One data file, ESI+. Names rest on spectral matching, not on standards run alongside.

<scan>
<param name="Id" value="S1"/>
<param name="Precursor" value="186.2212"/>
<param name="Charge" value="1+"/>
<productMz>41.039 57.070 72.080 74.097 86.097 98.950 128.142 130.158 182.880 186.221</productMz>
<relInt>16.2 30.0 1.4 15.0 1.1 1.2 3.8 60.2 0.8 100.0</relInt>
<label>"" "C4H9+ (piece *CCCC)" "C4H10N+" "C4H12N+" "C5H12N+" "" "" "C8H20N+ (piece *N(CCCC)CCCC)" "" "C12H28N+ (precursor)"</label>
</scan>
Putatively Tributylamine (C12H27N, [M+H]+): CCCCN(CCCC)CCCC. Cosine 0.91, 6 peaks.

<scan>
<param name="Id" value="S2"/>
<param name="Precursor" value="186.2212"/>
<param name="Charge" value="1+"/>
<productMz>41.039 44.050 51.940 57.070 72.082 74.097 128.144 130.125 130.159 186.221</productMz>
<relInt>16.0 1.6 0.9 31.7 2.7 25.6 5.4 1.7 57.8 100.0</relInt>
<label>"C3H5+" "" "" "C4H9+" "" "C4H12N+" "" "" "C8H20N+" "C12H28N+ (precursor)"</label>
</scan>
Composition C12H28N+; not identified further. Class: Organonitrogen compounds.

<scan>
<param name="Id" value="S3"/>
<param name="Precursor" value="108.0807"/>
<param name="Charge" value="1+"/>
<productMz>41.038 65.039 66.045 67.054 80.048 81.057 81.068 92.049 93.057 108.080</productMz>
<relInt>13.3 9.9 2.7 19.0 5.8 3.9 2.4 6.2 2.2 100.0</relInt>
<label>"C3H5+" "C5H5+" "" "C5H7+" "C5H6N+" "" "" "C6H6N+" "C6H7N+•" "C7H10N+ (precursor)"</label>
</scan>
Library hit: 2,6-Dimethylpyridine; C7H9N; [M+H]+; Cc1cccc(C)n1. Stereochemistry is not determined. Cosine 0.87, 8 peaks.

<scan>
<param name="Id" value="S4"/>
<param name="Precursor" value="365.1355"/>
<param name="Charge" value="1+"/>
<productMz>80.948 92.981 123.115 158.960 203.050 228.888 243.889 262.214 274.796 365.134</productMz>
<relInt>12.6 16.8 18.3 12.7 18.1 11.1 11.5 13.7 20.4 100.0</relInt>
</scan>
No confident match or formula.

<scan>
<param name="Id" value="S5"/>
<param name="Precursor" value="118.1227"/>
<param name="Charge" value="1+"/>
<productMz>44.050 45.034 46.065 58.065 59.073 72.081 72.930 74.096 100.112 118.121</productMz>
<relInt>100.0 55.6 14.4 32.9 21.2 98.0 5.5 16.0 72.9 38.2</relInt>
<label>"C2H6N+" "C2H5O+" "C2H8N+" "C3H8N+" "" "C4H10N+" "" "C4H12N+" "C6H14N+" "C6H16NO+ (precursor)"</label>
</scan>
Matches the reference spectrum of N,N-Diethylethanolamine. Formula C6H15NO, ion [M+H]+, structure CCN(CC)CCO. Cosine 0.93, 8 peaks.

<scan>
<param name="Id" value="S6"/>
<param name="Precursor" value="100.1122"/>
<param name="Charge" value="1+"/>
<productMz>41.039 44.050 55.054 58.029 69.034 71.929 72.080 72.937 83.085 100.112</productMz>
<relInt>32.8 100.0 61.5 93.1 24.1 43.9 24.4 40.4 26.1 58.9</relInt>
<label>"C3H5+" "C2H6N+" "C4H7+" "" "" "" "C4H10N+" "" "C6H11+" "C6H14N+ (precursor)"</label>
</scan>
Ion C6H14N+, likely [M+H]+ of C6H13N; structure open.
Chance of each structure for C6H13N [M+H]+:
  CC1CCCCN1: 0.13
  Cyclohexylamine, NC1CCCCC1: 0.06
  2,5-dimethylpyrrolidine, CC1CCC(C)N1: 0.03
  none of these: 0.78

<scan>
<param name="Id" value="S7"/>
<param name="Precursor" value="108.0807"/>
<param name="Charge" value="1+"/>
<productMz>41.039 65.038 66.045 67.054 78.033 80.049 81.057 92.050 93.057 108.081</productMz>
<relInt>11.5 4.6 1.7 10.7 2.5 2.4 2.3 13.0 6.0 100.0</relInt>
<label>"C3H5+" "C5H5+" "" "C5H7+" "" "C5H6N+" "" "C6H6N+" "C6H7N+•" "C7H10N+ (precursor)"</label>
</scan>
Level 2: 2,6-Dimethylpyridine | C7H9N | [M+H]+ | Cc1cccc(C)n1. Belongs to Organoheterocyclic compounds / Pyridines and derivatives. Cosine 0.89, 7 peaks.

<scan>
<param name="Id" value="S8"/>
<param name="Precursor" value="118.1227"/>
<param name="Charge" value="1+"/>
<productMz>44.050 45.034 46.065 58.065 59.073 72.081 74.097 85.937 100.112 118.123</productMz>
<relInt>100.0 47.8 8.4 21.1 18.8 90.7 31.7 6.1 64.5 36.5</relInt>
<label>"C2H6N+" "C2H5O+" "C2H8N+" "C3H8N+" "" "C4H10N+" "C4H12N+" "" "C6H14N+" "C6H16NO+ (precursor)"</label>
</scan>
[M+H]+ of N,N-Diethylethanolamine (C6H15NO); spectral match. CCN(CC)CCO. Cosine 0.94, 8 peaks.

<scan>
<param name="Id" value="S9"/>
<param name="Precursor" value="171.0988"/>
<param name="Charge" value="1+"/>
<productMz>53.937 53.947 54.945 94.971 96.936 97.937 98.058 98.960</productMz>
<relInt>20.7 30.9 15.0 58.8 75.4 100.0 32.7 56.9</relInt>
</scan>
No confident match or formula.

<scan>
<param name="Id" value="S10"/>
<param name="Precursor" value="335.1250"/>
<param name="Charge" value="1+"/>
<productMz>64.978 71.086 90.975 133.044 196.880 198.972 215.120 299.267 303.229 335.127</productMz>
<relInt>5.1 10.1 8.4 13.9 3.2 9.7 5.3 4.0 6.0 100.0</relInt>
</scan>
No annotation.

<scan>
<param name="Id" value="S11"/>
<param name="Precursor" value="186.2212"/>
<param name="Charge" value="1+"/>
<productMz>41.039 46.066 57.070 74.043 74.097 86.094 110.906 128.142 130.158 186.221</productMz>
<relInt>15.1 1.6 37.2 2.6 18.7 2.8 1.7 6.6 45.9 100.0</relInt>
<label>"C3H5+" "" "C4H9+" "" "C4H12N+" "" "" "" "C8H20N+" "C12H28N+ (precursor)"</label>
</scan>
Composition C12H28N+; not identified further. Class: Organonitrogen compounds.

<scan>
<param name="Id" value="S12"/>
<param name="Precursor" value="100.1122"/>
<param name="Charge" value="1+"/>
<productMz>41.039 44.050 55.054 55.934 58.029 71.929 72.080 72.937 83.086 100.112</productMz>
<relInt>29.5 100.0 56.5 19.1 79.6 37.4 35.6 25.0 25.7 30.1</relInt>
<label>"C3H5+" "C2H6N+" "C4H7+" "" "" "" "C4H10N+" "" "C6H11+" "C6H14N+ (precursor)"</label>
</scan>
Ion C6H14N+, likely [M+H]+ of C6H13N; structure open.
Chance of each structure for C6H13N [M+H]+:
  CC1CCCCN1: 0.13
  Cyclohexylamine, NC1CCCCC1: 0.06
  2,5-dimethylpyrrolidine, CC1CCC(C)N1: 0.03
  none of these: 0.78

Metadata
Source: Homo sapiens
MS platform: 6545 Q-TOF LC/MS
Project: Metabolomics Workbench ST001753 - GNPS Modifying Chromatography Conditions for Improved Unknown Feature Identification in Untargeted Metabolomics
